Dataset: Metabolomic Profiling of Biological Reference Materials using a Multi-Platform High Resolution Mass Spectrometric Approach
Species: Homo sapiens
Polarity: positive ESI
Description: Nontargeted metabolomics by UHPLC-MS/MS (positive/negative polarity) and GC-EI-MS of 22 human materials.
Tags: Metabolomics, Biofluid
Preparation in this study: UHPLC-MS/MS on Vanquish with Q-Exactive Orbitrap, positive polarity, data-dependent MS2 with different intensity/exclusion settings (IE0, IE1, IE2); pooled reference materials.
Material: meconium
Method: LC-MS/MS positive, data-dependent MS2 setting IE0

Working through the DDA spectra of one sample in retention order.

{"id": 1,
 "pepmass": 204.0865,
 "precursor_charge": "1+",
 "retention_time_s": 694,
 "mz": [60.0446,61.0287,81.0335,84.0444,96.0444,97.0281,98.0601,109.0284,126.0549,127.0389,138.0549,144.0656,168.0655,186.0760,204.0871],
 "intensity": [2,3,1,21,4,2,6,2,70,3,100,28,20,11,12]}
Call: Ion formula C8H14NO5+; adduct and structure open.
Fragment ions: 204.0871 C8H14NO5+ (precursor); 186.0760 C8H12NO4+ loss of H2O; 168.0655 C8H10NO3+ loss of 2 H2O; 144.0656 C6H10NO3+ loss of C2H4O2; 138.0549 C7H8NO2+ loss of CH6O3; 126.0549 C6H8NO2+ loss of C2H6O3; 98.0601 C5H8NO+; 84.0444 C4H6NO+

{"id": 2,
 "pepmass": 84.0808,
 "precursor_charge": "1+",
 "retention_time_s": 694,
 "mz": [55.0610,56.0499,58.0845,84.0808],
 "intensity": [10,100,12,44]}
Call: Ion C5H10N+, likely [M+H]+ of C5H9N; structure open.
Fragment ions: 84.0808 C5H10N+ (precursor); 56.0499 C3H6N+ loss of C2H4
Possible structures for C5H9N [M+H]+ (probability): Pentanenitrile, CCCCC#N (0.33); 2-Methylbutyronitrile, CCC(C)C#N (0.06); 1-methyl-1-azaspiro[2.2]pentane, CN1CC12CC2 (0.04); other (0.57)

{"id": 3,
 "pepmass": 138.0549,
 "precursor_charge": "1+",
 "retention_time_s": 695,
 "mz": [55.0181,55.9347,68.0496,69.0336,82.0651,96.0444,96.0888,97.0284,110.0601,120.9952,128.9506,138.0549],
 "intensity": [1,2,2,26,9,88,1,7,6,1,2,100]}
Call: Ion formula C7H8NO2+; adduct and structure open. May be an in-source fragment.
Fragment ions: 138.0549 C7H8NO2+ (precursor); 110.0601 C6H8NO+ loss of CO; 97.0284 C5H5O2+ loss of C2H3N; 96.0444 C5H6NO+ loss of C2H2O; 82.0651 C5H8N+ loss of C2O2; 69.0336 C4H5O+ loss of C3H3NO

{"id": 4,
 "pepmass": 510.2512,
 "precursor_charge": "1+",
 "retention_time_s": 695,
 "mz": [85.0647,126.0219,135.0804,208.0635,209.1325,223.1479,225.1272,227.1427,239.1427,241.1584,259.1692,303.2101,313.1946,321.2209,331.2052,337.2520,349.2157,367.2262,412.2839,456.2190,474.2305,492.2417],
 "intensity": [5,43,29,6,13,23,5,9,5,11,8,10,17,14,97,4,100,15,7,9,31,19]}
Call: Best ion formula, uncertain: C26H40NO7S+.
Fragment ions: 492.2417 C26H38NO6S+ loss of H2O; 474.2305 C26H36NO5S+ loss of 2 H2O; 456.2190 C26H34NO4S+ loss of 3 H2O; 412.2839 C26H38NO3+ loss of H2O4S; 367.2262 C24H31O3+; 349.2157 C24H29O2+; 337.2520 C24H33O+; 331.2052 C24H27O+; 321.2209 C23H29O+; 313.1946 C24H25+; 303.2101 C23H27+; 259.1692 C17H23O2+; 241.1584 C17H21O+; 239.1427 C17H19O+; 227.1427 C16H19O+; 225.1272 C16H17O+; 223.1479 C17H19+; 209.1325 C16H17+; 208.0635 C7H14NO4S+; 135.0804 C9H11O+; 126.0219 C2H8NO3S+; 85.0647 C5H9O+

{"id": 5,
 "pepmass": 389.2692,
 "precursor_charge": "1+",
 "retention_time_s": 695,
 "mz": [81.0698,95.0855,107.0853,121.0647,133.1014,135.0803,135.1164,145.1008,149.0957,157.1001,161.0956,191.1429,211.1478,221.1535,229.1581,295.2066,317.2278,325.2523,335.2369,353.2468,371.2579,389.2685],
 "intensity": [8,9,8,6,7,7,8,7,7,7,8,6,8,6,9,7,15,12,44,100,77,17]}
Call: Ion formula C24H37O4+; adduct and structure open. Likely class: Steroids and steroid derivatives.
Fragment ions: 389.2685 C24H37O4+ (precursor); 371.2579 C24H35O3+ loss of H2O; 353.2468 C24H33O2+ loss of 2 H2O; 335.2369 C24H31O+ loss of 3 H2O; 325.2523 C23H33O+ loss of CH2O2 + H2O; 295.2066 C21H27O+ loss of C3H10O3; 229.1581 C16H21O+; 221.1535 C14H21O2+; 211.1478 C16H19+; 191.1429 C13H19O+; 161.0956 C11H13O+; 157.1001 C12H13+; 149.0957 C10H13O+; 145.1008 C11H13+; 135.1164 C10H15+; 135.0803 C9H11O+; 133.1014 C10H13+; 121.0647 C8H9O+; 107.0853 C8H11+; 95.0855 C7H11+; 81.0698 C6H9+

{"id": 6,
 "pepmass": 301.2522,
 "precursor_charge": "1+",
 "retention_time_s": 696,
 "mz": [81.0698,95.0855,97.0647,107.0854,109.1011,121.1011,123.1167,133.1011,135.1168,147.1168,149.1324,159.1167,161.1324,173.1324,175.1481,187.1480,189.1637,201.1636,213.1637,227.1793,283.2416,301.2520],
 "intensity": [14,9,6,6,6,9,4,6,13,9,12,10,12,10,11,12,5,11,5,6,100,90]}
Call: Ion formula C21H33O+; adduct and structure open. Likely class: Steroids and steroid derivatives.
Fragment ions: 301.2520 C21H33O+ (precursor); 283.2416 C21H31+ loss of H2O; 227.1793 C17H23+ loss of C4H10O; 213.1637 C16H21+ loss of C5H12O; 201.1636 C15H21+; 189.1637 C14H21+; 187.1480 C14H19+; 175.1481 C13H19+; 173.1324 C13H17+; 161.1324 C12H17+; 159.1167 C12H15+; 149.1324 C11H17+; 147.1168 C11H15+; 135.1168 C10H15+; 133.1011 C10H13+; 123.1167 C9H15+; 121.1011 C9H13+; 109.1011 C8H13+; 107.0854 C8H11+; 97.0647 C6H9O+; 95.0855 C7H11+; 81.0698 C6H9+

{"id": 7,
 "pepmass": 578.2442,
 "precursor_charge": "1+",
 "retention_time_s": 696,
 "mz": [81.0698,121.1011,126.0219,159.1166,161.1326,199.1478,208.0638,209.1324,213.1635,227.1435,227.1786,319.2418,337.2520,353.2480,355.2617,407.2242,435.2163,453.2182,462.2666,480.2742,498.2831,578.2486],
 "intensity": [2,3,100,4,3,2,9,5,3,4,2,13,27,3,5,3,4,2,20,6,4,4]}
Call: Ion formula C26H44NO9S2+; adduct and structure open.
Fragment ions: 578.2486 C26H44NO9S2+ (precursor); 355.2617 C24H35O2+; 337.2520 C24H33O+; 319.2418 C24H31+; 227.1435 C16H19O+; 209.1324 C16H17+; 208.0638 C7H14NO4S+; 159.1166 C12H15+; 126.0219 C2H8NO3S+

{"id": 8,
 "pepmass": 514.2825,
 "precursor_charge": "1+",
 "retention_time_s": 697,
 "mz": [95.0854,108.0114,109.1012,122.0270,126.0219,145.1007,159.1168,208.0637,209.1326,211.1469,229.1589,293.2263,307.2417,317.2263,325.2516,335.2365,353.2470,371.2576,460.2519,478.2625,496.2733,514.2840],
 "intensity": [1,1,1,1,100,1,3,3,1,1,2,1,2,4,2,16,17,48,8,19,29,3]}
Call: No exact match. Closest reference: taurohyocholic acid, CC(CCC(=O)NCCS(=O)(=O)O)C1CCC2C3C(O)C(O)C4CC(O)CCC4(C)C3CCC12C ([M+H-H2O]+ 498.2884), shifted by +15.9949 (+O). 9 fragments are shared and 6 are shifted. Ion formula C26H44NO7S+. Treat the relationship as a lead only.
Fragment ions: 514.2840 C26H44NO7S+ (precursor); 496.2733 C26H42NO6S+ loss of H2O; 478.2625 C26H40NO5S+ loss of 2 H2O; 371.2576 C24H35O3+; 353.2470 C24H33O2+; 335.2365 C24H31O+; 229.1589 C16H21O+; 208.0637 C7H14NO4S+; 159.1168 C12H15+; 145.1007 C11H13+; 126.0219 C2H8NO3S+; 109.1012 C8H13+; 108.0114 C2H6NO2S+; 95.0854 C7H11+
